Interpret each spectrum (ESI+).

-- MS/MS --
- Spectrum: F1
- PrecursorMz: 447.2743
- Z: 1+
(69.0341, 300) "C4H5O+"; (81.0705, 626) "C6H9+"; (83.0497, 316) "C5H7O+"; (85.0289, 188) "C4H5O2+"; (93.0704, 515) "C7H9+"; (95.0860, 509) "C7H11+"; (105.0704, 322) "C8H9+"; (107.0860, 448) "C8H11+"; (109.1015, 426) "C8H13+"; (111.0443, 225) "C6H7O2+";
(115.0392, 188) "C5H7O3+"; (119.0857, 920) "C9H11+"; (121.1014, 1000) "C9H13+"; (133.1013, 429) "C10H13+"; (135.0806, 207) "C9H11O+"; (135.1171, 402) "C10H15+"; (139.0753, 295) "C8H11O2+"; (145.1014, 400) "C11H13+"; (147.1171, 389) "C11H15+"; (149.1323, 273) "C11H17+";
(159.1168, 491) "C12H15+"; (161.0959, 166) "C11H13O+"; (161.1326, 398) "C12H17+"; (165.0910, 466) "C10H13O2+"; (171.1166, 238) "C13H15+"; (173.1328, 271) "C13H17+"; (185.1320, 235) "C14H17+"; (187.1477, 335) "C14H19+"; (189.1636, 535) "C14H21+"; (199.1487, 217) "C15H19+";
(213.1635, 199) "C16H21+"; (227.1791, 242) "C17H23+"; (255.2107, 237) "C19H27+"; (283.2055, 265) "C20H27O+"; (301.2171, 256) "C20H29O2+"; (447.2770, 193) "C26H39O6+ precursor"
Call: The ion is C26H39O6+. (p = 0.97). Eluted at 429 s.

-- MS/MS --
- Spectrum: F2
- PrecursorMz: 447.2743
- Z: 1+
(69.0342, 290) "C4H5O+"; (69.0706, 220) "C5H9+"; (81.0705, 716) "C6H9+"; (83.0496, 450) "C5H7O+"; (93.0704, 535) "C7H9+"; (95.0496, 246) "C6H7O+"; (95.0860, 583) "C7H11+"; (97.0291, 205) "C5H5O2+"; (105.0704, 343) "C8H9+"; (107.0856, 422) "C8H11+";
(109.1014, 484) "C8H13+"; (111.0443, 205) "C6H7O2+"; (115.0393, 215) "C5H7O3+"; (119.0859, 907) "C9H11+"; (121.1014, 1000) "C9H13+"; (133.1014, 446) "C10H13+"; (135.1170, 329) "C10H15+"; (139.0759, 308) "C8H11O2+"; (145.1013, 375) "C11H13+"; (147.1167, 473) "C11H15+";
(149.1323, 304) "C11H17+"; (157.1014, 275) "C12H13+"; (159.1168, 603) "C12H15+"; (161.1323, 480) "C12H17+"; (165.0911, 239) "C10H13O2+"; (171.1169, 269) "C13H15+"; (173.1325, 215) "C13H17+"; (185.1323, 242) "C14H17+"; (187.1481, 406) "C14H19+"; (189.1635, 562) "C14H21+";
(201.1644, 202) "C15H21+"; (227.1799, 301) "C17H23+"; (255.2098, 322); (283.2045, 380); (301.2164, 309) "C20H29O2+"; (447.2772, 279) "C26H39O6+ precursor"
Call: The ion is C26H39O6+. (p = 0.97). Eluted at 431 s.

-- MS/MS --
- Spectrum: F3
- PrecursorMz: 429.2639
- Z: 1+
(69.0341, 237) "C4H5O+"; (81.0705, 692) "C6H9+"; (83.0497, 286) "C5H7O+"; (93.0703, 547) "C7H9+"; (95.0497, 335) "C6H7O+"; (95.0860, 522) "C7H11+"; (105.0703, 507) "C8H9+"; (107.0858, 583) "C8H11+"; (109.1014, 382) "C8H13+"; (111.0443, 239) "C6H7O2+";
(119.0858, 945) "C9H11+"; (121.1013, 500) "C9H13+"; (131.0857, 291) "C10H11+"; (133.1014, 280) "C10H13+"; (135.0805, 628) "C9H11O+"; (135.1166, 256) "C10H15+"; (145.1013, 676) "C11H13+"; (147.0802, 229) "C10H11O+"; (147.1167, 414) "C11H15+"; (157.1012, 369) "C12H13+";
(159.1169, 852) "C12H15+"; (161.0958, 279) "C11H13O+"; (161.1324, 891) "C12H17+"; (171.1167, 319) "C13H15+"; (173.1324, 538) "C13H17+"; (185.1325, 351) "C14H17+"; (187.1480, 422) "C14H19+"; (199.1486, 327) "C15H19+"; (201.1640, 242) "C15H21+"; (227.1433, 263) "C16H19O+";
(227.1786, 303) "C17H23+"; (255.2105, 789) "C19H27+"; (265.1945, 311) "C20H25+"; (283.2054, 1000) "C20H27O+"; (411.2533, 330) "C26H35O4+ (H2O lost)"; (429.2637, 917) "C26H37O5+ precursor"
Call: The ion is C26H37O5+. (p = 0.99). Eluted at 432 s.

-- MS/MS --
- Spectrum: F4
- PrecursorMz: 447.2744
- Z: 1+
(69.0343, 268) "C4H5O+"; (81.0705, 628) "C6H9+"; (83.0497, 470) "C5H7O+"; (93.0703, 444) "C7H9+"; (95.0496, 251) "C6H7O+"; (95.0859, 632) "C7H11+"; (97.0288, 302) "C5H5O2+"; (105.0703, 360) "C8H9+"; (107.0859, 535) "C8H11+"; (109.1016, 596) "C8H13+";
(111.0445, 274) "C6H7O2+"; (119.0857, 694) "C9H11+"; (121.1014, 1000) "C9H13+"; (123.1167, 228) "C9H15+"; (129.0546, 226) "C6H9O3+"; (133.1011, 429) "C10H13+"; (135.1169, 360) "C10H15+"; (139.0754, 265) "C8H11O2+"; (145.1011, 428) "C11H13+"; (147.1169, 446) "C11H15+";
(149.1325, 364) "C11H17+"; (157.1008, 234) "C12H13+"; (159.1168, 671) "C12H15+"; (161.1324, 408) "C12H17+"; (173.1321, 231) "C13H17+"; (185.1330, 243) "C14H17+"; (187.1481, 392) "C14H19+"; (189.1638, 697) "C14H21+"; (201.1631, 222) "C15H21+"; (203.1792, 225) "C15H23+";
(227.1790, 251) "C17H23+"; (255.2099, 405); (283.2052, 298) "C20H27O+"; (301.2162, 393) "C20H29O2+"; (429.2623, 245); (447.2742, 228) "C26H39O6+ precursor"
Call: The ion is C26H39O6+. Likely class: Prenol lipids. (p = 0.97). Eluted at 433 s.

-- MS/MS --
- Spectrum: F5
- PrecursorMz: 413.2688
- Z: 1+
(69.0341, 110); (81.0704, 183) "C6H9+"; (83.0496, 136) "C5H7O+"; (93.0704, 297) "C7H9+"; (95.0495, 149); (95.0860, 294) "C7H11+"; (99.0443, 97); (105.0705, 146) "C8H9+"; (107.0857, 202) "C8H11+"; (109.1016, 167) "C8H13+";
(119.0857, 220) "C9H11+"; (121.1014, 312) "C9H13+"; (131.0857, 94) "C10H11+"; (133.1012, 194) "C10H13+"; (135.1168, 172) "C10H15+"; (145.1013, 149) "C11H13+"; (147.1168, 161) "C11H15+"; (149.1319, 88) "C11H17+"; (157.1014, 125) "C12H13+"; (159.1164, 204) "C12H15+";
(161.1327, 161) "C12H17+"; (171.1169, 137) "C13H15+"; (173.1326, 144) "C13H17+"; (183.1167, 90); (187.1112, 91); (187.1480, 91) "C14H19+"; (191.1063, 104); (197.1322, 107) "C15H17+"; (215.1425, 105) "C15H19O+"; (227.1422, 92);
(229.1579, 94); (233.1530, 100); (367.2643, 139) "C25H35O2+ (CH2O2 lost)"; (377.2487, 166); (395.2572, 656) "C26H35O3+ (H2O lost)"; (413.2680, 1000) "C26H37O4+ precursor"
Call: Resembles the [M+H]+ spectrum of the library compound (CC1(C(=O)O)CCC2(C)CCC3(C)C(=C2C1)CC(=O)C1C2(C)CCC(=O)C(C)(C)C2CCC13C, m/z 469.3312); the precursor differs by -C4H8. That gives C26H36O4 ([M+H]+). Treat the relationship as a lead only. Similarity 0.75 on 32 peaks. Eluted at 433 s.

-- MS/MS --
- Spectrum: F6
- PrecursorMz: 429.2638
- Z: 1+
(81.0705, 577) "C6H9+"; (83.0497, 213) "C5H7O+"; (93.0703, 511) "C7H9+"; (95.0497, 267) "C6H7O+"; (95.0860, 521) "C7H11+"; (105.0703, 436) "C8H9+"; (107.0859, 474) "C8H11+"; (109.0651, 227) "C7H9O+"; (109.1016, 337) "C8H13+"; (119.0858, 923) "C9H11+";
(121.1014, 529) "C9H13+"; (133.1013, 343) "C10H13+"; (135.0806, 522) "C9H11O+"; (145.1012, 544) "C11H13+"; (147.0806, 234) "C10H11O+"; (147.1169, 328) "C11H15+"; (149.1323, 223) "C11H17+"; (157.1010, 313) "C12H13+"; (159.1169, 782) "C12H15+"; (161.0961, 208) "C11H13O+";
(161.1324, 825) "C12H17+"; (171.1166, 261) "C13H15+"; (173.1326, 523) "C13H17+"; (185.1324, 310) "C14H17+"; (187.1481, 406) "C14H19+"; (189.1275, 208) "C13H17O+"; (199.1483, 389) "C15H19+"; (201.1636, 326) "C15H21+"; (223.1485, 205) "C17H19+"; (227.1438, 227) "C16H19O+";
(227.1789, 246) "C17H23+"; (255.2104, 723) "C19H27+"; (265.1946, 281) "C20H25+"; (283.2056, 1000) "C20H27O+"; (411.2513, 260); (429.2639, 756) "C26H37O5+ precursor"
Call: The ion is C26H37O5+. (p = 0.99). Eluted at 433 s.

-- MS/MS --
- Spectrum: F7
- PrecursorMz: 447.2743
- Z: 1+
(69.0342, 309) "C4H5O+"; (81.0705, 704) "C6H9+"; (83.0497, 458) "C5H7O+"; (93.0703, 487) "C7H9+"; (95.0496, 268) "C6H7O+"; (95.0860, 675) "C7H11+"; (97.0288, 276) "C5H5O2+"; (105.0702, 359) "C8H9+"; (107.0860, 542) "C8H11+"; (109.1015, 639) "C8H13+";
(111.0447, 238) "C6H7O2+"; (119.0857, 802) "C9H11+"; (121.1014, 1000) "C9H13+"; (129.0546, 241) "C6H9O3+"; (133.1013, 457) "C10H13+"; (135.1169, 457) "C10H15+"; (139.0756, 221) "C8H11O2+"; (145.1011, 405) "C11H13+"; (147.1167, 400) "C11H15+"; (149.1324, 440) "C11H17+";
(157.1013, 230) "C12H13+"; (159.1169, 665) "C12H15+"; (161.1324, 475) "C12H17+"; (173.1325, 286) "C13H17+"; (185.1324, 232) "C14H17+"; (187.1481, 445) "C14H19+"; (189.1639, 757) "C14H21+"; (199.1486, 267) "C15H19+"; (201.1637, 285) "C15H21+"; (203.1795, 282) "C15H23+";
(227.1796, 278) "C17H23+"; (255.2105, 443) "C19H27+"; (283.2056, 382) "C20H27O+"; (301.2156, 422) "C20H29O2+"; (429.2619, 215); (447.2737, 234) "C26H39O6+ precursor"
Call: The ion is C26H39O6+. (p = 0.97). Eluted at 434 s.

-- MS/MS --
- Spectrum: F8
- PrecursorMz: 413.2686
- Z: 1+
(69.0341, 131) "C4H5O+"; (81.0705, 177) "C6H9+"; (93.0704, 307) "C7H9+"; (95.0495, 166) "C6H7O+"; (95.0860, 298) "C7H11+"; (99.0444, 106) "C5H7O2+"; (105.0702, 134) "C8H9+"; (107.0859, 192) "C8H11+"; (109.1015, 176) "C8H13+"; (111.0442, 91) "C6H7O2+";
(119.0858, 248) "C9H11+"; (121.1014, 364) "C9H13+"; (131.0859, 97) "C10H11+"; (133.1013, 149) "C10H13+"; (135.1170, 159) "C10H15+"; (145.1010, 188) "C11H13+"; (147.1169, 137) "C11H15+"; (149.0958, 98) "C10H13O+"; (157.1015, 120) "C12H13+"; (159.1169, 212) "C12H15+";
(161.0962, 98) "C11H13O+"; (161.1326, 140) "C12H17+"; (163.1478, 103) "C12H19+"; (171.1168, 133) "C13H15+"; (173.1327, 162) "C13H17+"; (175.1120, 91) "C12H15O+"; (191.1064, 95) "C12H15O2+"; (197.1324, 96) "C15H17+"; (213.1269, 101) "C15H17O+"; (215.1434, 112) "C15H19O+";
(227.1432, 89) "C16H19O+"; (233.1537, 103) "C15H21O2+"; (367.2636, 134) "C25H35O2+ (CH2O2 lost)"; (377.2477, 185) "C26H33O2+ (2 H2O lost)"; (395.2580, 617) "C26H35O3+ (H2O lost)"; (413.2681, 1000) "C26H37O4+ precursor"
Call: The ion is C26H37O4+. (p = 0.99). Eluted at 434 s.

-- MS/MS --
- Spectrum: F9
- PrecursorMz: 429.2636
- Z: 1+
(81.0705, 368) "C6H9+"; (83.0498, 153) "C5H7O+"; (93.0704, 300) "C7H9+"; (95.0497, 191) "C6H7O+"; (95.0860, 338) "C7H11+"; (105.0703, 277) "C8H9+"; (107.0859, 329) "C8H11+"; (109.1015, 233) "C8H13+"; (119.0857, 631) "C9H11+"; (121.1013, 305) "C9H13+";
(131.0858, 161) "C10H11+"; (133.1011, 230) "C10H13+"; (135.0805, 551) "C9H11O+"; (145.1012, 413) "C11H13+"; (147.1169, 273) "C11H15+"; (157.1012, 191) "C12H13+"; (159.1168, 502) "C12H15+"; (161.0961, 171) "C11H13O+"; (161.1325, 602) "C12H17+"; (171.1166, 178) "C13H15+";
(173.1324, 371) "C13H17+"; (185.1325, 225) "C14H17+"; (187.1483, 244) "C14H19+"; (199.1485, 216) "C15H19+"; (201.1638, 245) "C15H21+"; (227.1429, 168) "C16H19O+"; (227.1787, 188) "C17H23+"; (255.2105, 658) "C19H27+"; (265.1943, 209) "C20H25+"; (267.1130, 246);
(283.2055, 846) "C20H27O+"; (299.1390, 283); (355.1992, 178); (393.2424, 153) "C26H33O3+ (2 H2O lost)"; (411.2533, 271) "C26H35O4+ (H2O lost)"; (429.2635, 1000) "C26H37O5+ precursor"
Call: The ion is C26H37O5+. (p = 0.99). Eluted at 435 s.

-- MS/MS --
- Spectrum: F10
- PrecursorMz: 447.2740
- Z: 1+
(69.0343, 278) "C4H5O+"; (81.0704, 711) "C6H9+"; (83.0497, 394) "C5H7O+"; (93.0704, 523) "C7H9+"; (95.0859, 722) "C7H11+"; (97.0288, 308) "C5H5O2+"; (105.0702, 310) "C8H9+"; (107.0859, 482) "C8H11+"; (109.1015, 583) "C8H13+"; (111.0443, 281) "C6H7O2+";
(119.0857, 851) "C9H11+"; (121.1014, 1000) "C9H13+"; (123.1169, 209) "C9H15+"; (129.0548, 261) "C6H9O3+"; (133.1013, 389) "C10H13+"; (135.1169, 427) "C10H15+"; (145.1011, 427) "C11H13+"; (147.1167, 421) "C11H15+"; (149.1325, 444) "C11H17+"; (157.1010, 254) "C12H13+";
(159.1168, 580) "C12H15+"; (161.1323, 402) "C12H17+"; (165.0910, 236) "C10H13O2+"; (171.1168, 223) "C13H15+"; (173.1326, 254) "C13H17+"; (185.1326, 249) "C14H17+"; (187.1478, 434) "C14H19+"; (189.1638, 686) "C14H21+"; (199.1483, 219) "C15H19+"; (203.1791, 242) "C15H23+";
(227.1795, 290) "C17H23+"; (255.2107, 454) "C19H27+"; (283.2055, 360) "C20H27O+"; (301.2162, 361) "C20H29O2+"; (429.2632, 202) "C26H37O5+ (H2O lost)"; (447.2735, 212) "C26H39O6+ precursor"
Call: The ion is C26H39O6+. (p = 0.97). Eluted at 435 s.

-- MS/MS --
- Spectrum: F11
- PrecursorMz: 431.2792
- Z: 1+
(81.0704, 714) "C6H9+"; (83.0498, 483) "C5H7O+"; (93.0704, 533) "C7H9+"; (95.0496, 297) "C6H7O+"; (95.0860, 825) "C7H11+"; (105.0704, 373) "C8H9+"; (107.0859, 472) "C8H11+"; (109.1017, 677) "C8H13+"; (119.0857, 795) "C9H11+"; (121.1014, 1000) "C9H13+";
(131.0856, 214) "C10H11+"; (133.1016, 402) "C10H13+"; (135.0810, 278) "C9H11O+"; (135.1169, 393) "C10H15+"; (145.1012, 441) "C11H13+"; (147.1170, 463) "C11H15+"; (149.1325, 608) "C11H17+"; (157.1012, 281) "C12H13+"; (159.1169, 745) "C12H15+"; (161.1328, 499) "C12H17+";
(163.1484, 275) "C12H19+"; (171.1168, 212) "C13H15+"; (173.1326, 627) "C13H17+"; (185.1324, 232) "C14H17+"; (187.1486, 456) "C14H19+"; (189.1637, 755) "C14H21+"; (201.1639, 271) "C15H21+"; (203.1792, 300) "C15H23+"; (211.1479, 230) "C16H19+"; (227.1784, 239);
(257.2264, 421) "C19H29+"; (267.2097, 407); (285.2213, 464) "C20H29O+"; (395.2582, 382) "C26H35O3+ (2 H2O lost)"; (413.2673, 242); (431.2785, 508) "C26H39O5+ precursor"
Call: The ion is C26H39O5+. (p = 0.98). Eluted at 436 s.

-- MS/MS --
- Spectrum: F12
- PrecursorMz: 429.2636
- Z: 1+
(81.0705, 323) "C6H9+"; (83.0498, 178) "C5H7O+"; (93.0704, 306) "C7H9+"; (95.0496, 184) "C6H7O+"; (95.0861, 321) "C7H11+"; (105.0703, 309) "C8H9+"; (107.0859, 340) "C8H11+"; (109.1015, 213) "C8H13+"; (111.0443, 167) "C6H7O2+"; (119.0858, 551) "C9H11+";
(121.1015, 359) "C9H13+"; (133.1013, 259) "C10H13+"; (135.0805, 370) "C9H11O+"; (135.1170, 168) "C10H15+"; (145.1011, 412) "C11H13+"; (147.1168, 281) "C11H15+"; (149.1325, 174) "C11H17+"; (157.1012, 179) "C12H13+"; (159.1168, 464) "C12H15+"; (161.0962, 181) "C11H13O+";
(161.1325, 589) "C12H17+"; (171.1169, 177) "C13H15+"; (173.1325, 380) "C13H17+"; (175.1114, 160) "C12H15O+"; (185.1324, 230) "C14H17+"; (187.1481, 313) "C14H19+"; (199.1483, 227) "C15H19+"; (201.1636, 180) "C15H21+"; (213.1632, 163) "C16H21+"; (227.1436, 169) "C16H19O+";
(227.1791, 218) "C17H23+"; (255.2106, 666) "C19H27+"; (265.1945, 252) "C20H25+"; (283.2056, 925) "C20H27O+"; (411.2523, 279) "C26H35O4+ (H2O lost)"; (429.2636, 1000) "C26H37O5+ precursor"
Call: The ion is C26H37O5+. (p = 0.99). Eluted at 436 s.

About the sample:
Organism: Capsicum annuum
Mass spectrometer: Orbitrap Fusion
Material: leaf
Setting: botanical garden, adult live plants
Title: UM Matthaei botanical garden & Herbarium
Tags: Plant peptides
